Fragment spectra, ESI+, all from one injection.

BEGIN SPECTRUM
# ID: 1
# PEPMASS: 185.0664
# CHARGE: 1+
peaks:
42.033; 22.8 "C2H4N+"
43.029; 16.0
45.044; 100.0
53.015; 7.6
55.017; 11.5
55.029; 47.8 "C2H3N2+"
57.044; 13.1 "C2H5N2+"
58.028; 13.1
58.995; 9.4
59.998; 9.4
68.013; 19.7 "C3H2NO+"
70.038; 8.4
71.043; 7.2
72.055; 33.7
107.024; 9.6 "C5H3N2O+ loss of CH6N2O2"
140.017; 10.5
140.045; 6.8 "C5H6N3O2+ loss of CH3NO"
144.042; 5.1
157.072; 46.8 "C5H9N4O2+ loss of CO"
158.076; 6.8
166.917; 6.6
167.056; 25.1 "C6H7N4O2+ loss of H2O"
END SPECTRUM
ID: Composition C6H9N4O3+; not identified further. Likely class: Diazines. Observed at 211 s. Energy setting: 20.

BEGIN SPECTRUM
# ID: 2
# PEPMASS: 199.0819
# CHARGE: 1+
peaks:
41.039; 30.4 "C3H5+"
42.034; 54.2 "C2H4N+"
43.029; 100.0
56.049; 29.3 "C3H6N+"
57.033; 26.5 "C3H5O+"
68.036; 18.8
139.038; 24.3
154.125; 22.7
156.064; 52.0
171.089; 79.5
END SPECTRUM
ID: Likely formula C7H10N4O3 ([M+H]+, ion C7H11N4O3+). Observed at 216 s. Energy setting: 20.
Structure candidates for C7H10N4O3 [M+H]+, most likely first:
  0.10 N-(2-amino-4,6-dimethoxypyrimidin-5-yl)formamide, COc1nc(N)nc(OC)c1NC=O
  0.03 6-Amino-5-(N-methylformylamino)-1-methyluracil, CN(C=O)c1c(N)n(C)c(=O)[nH]c1=O
  0.87 not listed

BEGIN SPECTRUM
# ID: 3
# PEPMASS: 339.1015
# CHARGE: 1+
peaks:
43.018; 57.5 "C2H3O+"
45.033; 100.0 "C2H5O+"
61.039; 60.9
82.002; 10.3
88.023; 40.2
100.020; 58.6
128.089; 10.3
135.115; 51.7
142.030; 40.2
147.044; 88.5 "C9H7O2+"
147.990; 47.1
152.046; 48.3 "C8H8O3+•"
162.057; 50.6
162.092; 14.9
194.043; 44.8 "C9H8NO4+"
195.028; 57.5 "C9H7O5+"
221.047; 52.9
274.895; 10.3
277.971; 51.7
280.005; 44.8
300.236; 11.5
313.022; 10.3
322.074; 14.9
END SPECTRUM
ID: Composition C11H19N2O10+; not identified further. Another ion of the same compound would help confirm this. Observed at 213 s. Energy setting: 20.

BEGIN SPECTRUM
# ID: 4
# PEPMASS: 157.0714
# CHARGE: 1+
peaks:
42.034; 25.9 "C2H4N+"
43.029; 51.7
45.044; 100.0
53.015; 17.1
55.029; 26.3 "C2H3N2+"
56.051; 16.1
58.053; 37.1
72.056; 56.6
157.071; 62.5 "C5H9N4O2+ precursor"
END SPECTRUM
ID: Composition C5H9N4O2+; not identified further. Observed at 216 s. Energy setting: 20.

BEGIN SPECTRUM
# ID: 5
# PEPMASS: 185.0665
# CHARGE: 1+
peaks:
43.029; 15.8
43.041; 15.8
44.014; 12.5
44.050; 16.4 "C2H6N+"
45.045; 74.0
46.040; 23.0
53.012; 5.4 "C2HN2+"
54.034; 8.7 "C3H4N+"
55.029; 38.5 "C2H3N2+"
58.028; 14.6 "C2H4NO+"
58.066; 17.6 "C3H8N+"
68.014; 16.1
68.049; 10.2 "C4H6N+"
72.056; 68.1
72.081; 15.5
73.058; 14.3
82.065; 6.0 "C5H8N+"
83.024; 18.5 "C3H3N2O+"
86.072; 9.3 "C3H8N3+ loss of C3HNO3"
100.052; 22.7
102.065; 16.1 "C3H8N3O+ loss of C3HNO2"
126.030; 14.3 "C4H4N3O2+ loss of C2H5NO"
140.044; 13.7 "C5H6N3O2+ loss of CH3NO"
157.072; 100.0 "C5H9N4O2+ loss of CO"
158.074; 22.7
167.055; 20.0 "C6H7N4O2+ loss of H2O"
END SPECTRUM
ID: Likely formula C6H8N4O3 ([M+H]+, ion C6H9N4O3+). Likely class: Diazines. Observed at 214 s. Energy setting: 20.

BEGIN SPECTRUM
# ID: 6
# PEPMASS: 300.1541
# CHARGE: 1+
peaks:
57.034; 4.2 "C3H5O+"
95.060; 10.5 "C5H7N2+"
112.086; 9.6 "C5H10N3+"
150.102; 11.4 "C8H12N3+"
168.113; 100.0 "C8H14N3O+"
169.117; 7.1
END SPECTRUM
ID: Likely formula C13H21N3O5 ([M+H]+, ion C13H22N3O5+). Observed at 213 s. Energy setting: 20.
Structure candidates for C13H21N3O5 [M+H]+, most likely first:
  0.35 CCC(=O)NCCc1cn(C2OC(CO)C(O)C2O)cn1
  0.65 not listed

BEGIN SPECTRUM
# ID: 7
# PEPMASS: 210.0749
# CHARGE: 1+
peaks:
42.036; 47.8
43.018; 100.0 "C2H3O+"
56.049; 21.7 "C3H6N+"
69.033; 13.0 "C4H5O+"
80.049; 82.6 "C5H6N+"
93.056; 63.0 "C6H7N+•"
109.052; 89.1 "C6H7NO+•"
125.071; 41.3
136.040; 40.2 "C7H6NO2+ loss of C3H6O2"
138.054; 27.2 "C7H8NO2+ loss of C3H4O2"
142.062; 28.3
164.068; 48.9
181.073; 60.9 "C9H11NO3+•"
192.067; 58.7
210.073; 28.3 "C10H12NO4+ precursor"
END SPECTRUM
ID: Ion formula probably C10H12NO4+. Observed at 218 s. Energy setting: 20.

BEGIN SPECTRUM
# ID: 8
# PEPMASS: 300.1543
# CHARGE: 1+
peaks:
95.060; 6.4 "C5H7N2+"
112.086; 20.0 "C5H10N3+"
150.102; 12.4 "C8H12N3+"
168.113; 100.0 "C8H14N3O+"
169.115; 6.2
300.156; 4.4 "C13H22N3O5+ precursor"
END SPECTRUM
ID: Likely formula C13H21N3O5 ([M+H]+, ion C13H22N3O5+). Observed at 212 s. Energy setting: 20.
Structure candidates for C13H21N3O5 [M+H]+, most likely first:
  0.35 CCC(=O)NCCc1cn(C2OC(CO)C(O)C2O)cn1
  0.65 not listed

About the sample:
Organism or sample type: Homo sapiens
MS platform: Bruker TIMS tof MS
Preparation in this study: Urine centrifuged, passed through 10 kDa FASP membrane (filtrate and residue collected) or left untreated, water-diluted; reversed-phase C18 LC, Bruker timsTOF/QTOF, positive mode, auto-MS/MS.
Material: urine
Extract: FASP residue (concentrate)
Sample: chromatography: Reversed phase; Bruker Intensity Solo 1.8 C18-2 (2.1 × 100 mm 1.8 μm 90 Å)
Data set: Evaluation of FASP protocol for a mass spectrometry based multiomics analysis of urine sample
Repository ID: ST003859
